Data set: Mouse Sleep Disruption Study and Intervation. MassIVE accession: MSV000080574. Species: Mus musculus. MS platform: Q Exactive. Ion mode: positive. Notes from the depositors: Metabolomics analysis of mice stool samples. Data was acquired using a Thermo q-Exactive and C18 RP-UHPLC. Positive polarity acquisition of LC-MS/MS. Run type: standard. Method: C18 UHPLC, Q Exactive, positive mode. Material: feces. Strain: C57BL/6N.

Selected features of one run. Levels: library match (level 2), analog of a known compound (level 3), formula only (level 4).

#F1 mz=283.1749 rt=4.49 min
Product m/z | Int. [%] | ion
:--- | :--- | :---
57.0705 | 3 | 
58.0656 | 3 | 
67.0546 | 3 | 
73.0288 | 16 | C3H5O2+
80.9482 | 3 | 
81.0701 | 2 | 
83.0856 | 3 | 
87.0442 | 5 | C4H7O2+
89.0599 | 100 | C4H9O2+
90.0632 | 3 | 
95.0856 | 5 | C7H11+
109.1012 | 11 | C8H13+
117.0698 | 29 | C9H9+
123.1170 | 8 | C9H15+
129.0698 | 5 | C10H9+
133.0860 | 54 | C6H13O3+
143.0857 | 38 | C11H11+
151.0968 | 4 | C6H15O4+
152.0571 | 2 | 
157.1014 | 12 | 
171.1166 | 9 | 
177.1123 | 10 | C8H17O4+
185.1317 | 3 | 
195.1222 | 2 | 
197.1324 | 9 | 
239.1487 | 20 | C10H23O6+ loss of C2H4O
267.1131 | 50 | 
283.1741 | 4 | precursor
ID: C12H27O7+; most likely C12H26O7 as [M+H]+. No structure assigned. Class: Organooxygen compounds.
Structure candidates for C12H26O7 [M+H]+, most likely first: Hexaethylene glycol, OCCOCCOCCOCCOCCOCCO (0.43); something else (0.57)

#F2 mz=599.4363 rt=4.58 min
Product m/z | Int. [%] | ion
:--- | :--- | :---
57.0340 | 11 | C3H5O+
59.0497 | 100 | C3H7O+
99.0809 | 2 | C6H11O+
117.0909 | 32 | C6H13O2+
127.1665 | 2 | 
134.1168 | 3 | 
156.8505 | 3 | 
175.1329 | 6 | C9H19O3+
209.2451 | 3 | 
226.0931 | 3 | 
233.1762 | 3 | C12H25O4+
ID: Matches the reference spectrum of PPG (10). Formula C30H62O11, ion [M+H]+, structure CC(O)COC(C)COC(C)COC(C)COC(C)COC(C)COC(C)COC(C)COC(C)COC(C)CO. (Organooxygen compounds)

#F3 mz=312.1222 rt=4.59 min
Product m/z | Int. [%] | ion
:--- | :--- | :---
57.0705 | 10 | C4H9+
73.0288 | 18 | C3H5O2+
84.9599 | 2 | 
89.0599 | 19 | 
133.0860 | 8 | 
153.0541 | 3 | 
156.0118 | 7 | 
156.0784 | 2 | 
192.9112 | 3 | 
209.1175 | 48 | 
210.1212 | 8 | 
220.9070 | 3 | 
237.1131 | 30 | 
238.1161 | 8 | 
248.9014 | 13 | 
255.1220 | 9 | 
266.0810 | 100 | C16H12NO3+ loss of C2H6O
266.9118 | 4 | 
267.0847 | 16 | 
283.0821 | 2 | 
284.0914 | 80 | C16H14NO4+ loss of C2H4
285.0956 | 18 | 
312.1218 | 4 | precursor
ID: C18H18NO4+; most likely C18H17NO4 as [M+H]+. No structure assigned.

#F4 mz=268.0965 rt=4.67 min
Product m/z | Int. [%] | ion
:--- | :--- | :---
184.1121 | 3 | C13H14N+ loss of C3O3
212.1073 | 8 | C14H14NO+ loss of C2O2
213.1107 | 1 | 
240.1021 | 1 | C15H14NO2+ loss of CO
268.0968 | 100 | precursor
ID: Ion formula C16H14NO3+; adduct and structure open. Class: Coumarins and derivatives. May be an in-source fragment.

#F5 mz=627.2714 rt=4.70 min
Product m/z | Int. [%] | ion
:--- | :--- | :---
184.1119 | 2 | 
241.1096 | 2 | 
268.0966 | 100 | C16H14NO3+
269.0999 | 16 | 
286.1070 | 49 | C16H16NO4+
287.1102 | 8 | 
313.1301 | 21 | C15H21O7+
314.1368 | 19 | 
315.1407 | 3 | 
ID: Ion formula C36H39N2O8+; adduct and structure open. Class: Coumarins and derivatives.
Structure candidates for C18H19NO4 [2M+H]+, most likely first: Coumarin 314, CCOC(=O)c1cc2cc3c4c(c2oc1=O)CCCN4CCC3 (0.30); something else (0.70)
